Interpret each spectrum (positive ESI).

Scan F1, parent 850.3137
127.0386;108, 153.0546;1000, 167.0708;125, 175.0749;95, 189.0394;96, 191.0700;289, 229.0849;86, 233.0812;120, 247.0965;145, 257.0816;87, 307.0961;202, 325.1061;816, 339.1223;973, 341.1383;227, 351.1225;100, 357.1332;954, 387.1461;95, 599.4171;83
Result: C40H52NO19+; most likely C40H48O19 as [M+NH4]+. No structure assigned. (p = 0.96). Retention time: 4.9 min.
Peaks: 127.0386: C6H7O3+; 153.0546: C8H9O3+; 167.0708: C9H11O3+; 175.0749: C11H11O2+; 189.0394: C7H9O6+; 191.0700: C11H11O3+; 229.0849: C14H13O3+; 233.0812: C13H13O4+; 247.0965: C14H15O4+; 257.0816: C15H13O4+; 307.0961: C19H15O4+; 325.1061: C19H17O5+; 339.1223: C20H19O5+; 341.1383: C20H21O5+; 351.1225: C21H19O5+; 357.1332: C20H21O6+

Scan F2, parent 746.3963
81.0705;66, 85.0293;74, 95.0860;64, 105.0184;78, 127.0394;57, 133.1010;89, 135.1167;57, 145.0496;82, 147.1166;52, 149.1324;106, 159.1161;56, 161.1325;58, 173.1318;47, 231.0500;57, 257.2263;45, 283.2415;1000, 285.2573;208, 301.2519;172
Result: C36H60NO15+; most likely C36H56O15 as [M+NH4]+. No structure assigned. Likely class: Steroids and steroid derivatives. (p = 0.97). Retention time: 4.9 min.
Peaks: 81.0705: C6H9+; 85.0293: C4H5O2+; 95.0860: C7H11+; 105.0184: C3H5O4+; 127.0394: C6H7O3+; 133.1010: C10H13+; 135.1167: C10H15+; 145.0496: C6H9O4+; 147.1166: C11H15+; 149.1324: C11H17+; 159.1161: C12H15+; 161.1325: C12H17+; 173.1318: C13H17+; 231.0500: C9H11O7+; 257.2263: C19H29+; 283.2415: C21H31+; 285.2573: C21H33+; 301.2519: C21H33O+

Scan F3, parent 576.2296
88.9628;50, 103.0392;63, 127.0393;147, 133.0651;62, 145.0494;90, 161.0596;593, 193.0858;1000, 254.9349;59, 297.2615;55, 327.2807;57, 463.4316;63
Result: C25H38NO14+; most likely C25H34O14 as [M+NH4]+. No structure assigned. (p = 0.98). Retention time: 5.0 min.
Peaks: 103.0392: C4H7O3+; 127.0393: C6H7O3+; 133.0651: C9H9O+; 145.0494: C6H9O4+; 161.0596: C10H9O2+; 193.0858: C11H13O3+

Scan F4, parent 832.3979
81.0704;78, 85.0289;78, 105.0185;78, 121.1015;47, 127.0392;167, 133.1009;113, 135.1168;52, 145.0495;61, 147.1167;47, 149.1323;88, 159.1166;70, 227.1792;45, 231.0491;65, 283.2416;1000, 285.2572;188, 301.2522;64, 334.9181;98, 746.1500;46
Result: C39H62NO18+; most likely C39H58O18 as [M+NH4]+. No structure assigned. Likely class: Steroids and steroid derivatives. (p = 0.94). Retention time: 5.2 min.
Peaks: 81.0704: C6H9+; 85.0289: C4H5O2+; 105.0185: C3H5O4+; 121.1015: C9H13+; 127.0392: C6H7O3+; 133.1009: C10H13+; 135.1168: C10H15+; 145.0495: C6H9O4+; 147.1167: C11H15+; 149.1323: C11H17+; 159.1166: C12H15+; 227.1792: C17H23+; 231.0491: C9H11O7+; 283.2416: C21H31+; 285.2572: C21H33+; 301.2522: C21H33O+

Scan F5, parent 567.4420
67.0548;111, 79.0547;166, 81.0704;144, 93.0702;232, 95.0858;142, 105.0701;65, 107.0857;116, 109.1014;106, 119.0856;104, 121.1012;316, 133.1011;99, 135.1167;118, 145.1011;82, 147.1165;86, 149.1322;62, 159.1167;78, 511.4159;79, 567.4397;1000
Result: Composition C37H59O4+; not identified further. (p = 0.99). Retention time: 7.5 min.
Peaks: 67.0548: C5H7+; 79.0547: C6H7+; 81.0704: C6H9+; 93.0702: C7H9+; 95.0858: C7H11+; 105.0701: C8H9+; 107.0857: C8H11+; 109.1014: C8H13+; 119.0856: C9H11+; 121.1012: C9H13+; 133.1011: C10H13+; 135.1167: C10H15+; 145.1011: C11H13+; 147.1165: C11H15+; 149.1322: C11H17+; 159.1167: C12H15+; 511.4159: C34H55O3+ (loss of C3H4O); 567.4397: C37H59O4+ precursor

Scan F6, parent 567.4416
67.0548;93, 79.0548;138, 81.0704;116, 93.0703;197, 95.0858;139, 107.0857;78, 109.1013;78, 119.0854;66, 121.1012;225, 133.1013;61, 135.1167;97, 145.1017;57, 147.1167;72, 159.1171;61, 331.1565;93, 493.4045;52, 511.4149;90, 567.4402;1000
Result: Composition C37H59O4+; not identified further. (p = 0.99). Retention time: 8.5 min.
Peaks: 67.0548: C5H7+; 79.0548: C6H7+; 81.0704: C6H9+; 93.0703: C7H9+; 95.0858: C7H11+; 107.0857: C8H11+; 109.1013: C8H13+; 119.0854: C9H11+; 121.1012: C9H13+; 133.1013: C10H13+; 135.1167: C10H15+; 145.1017: C11H13+; 147.1167: C11H15+; 159.1171: C12H15+; 493.4045: C34H53O2+ (loss of C3H6O2); 511.4149: C34H55O3+ (loss of C3H4O); 567.4402: C37H59O4+ precursor

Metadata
Species: Euonymus atropurpureus
Acquired on: Orbitrap Fusion
This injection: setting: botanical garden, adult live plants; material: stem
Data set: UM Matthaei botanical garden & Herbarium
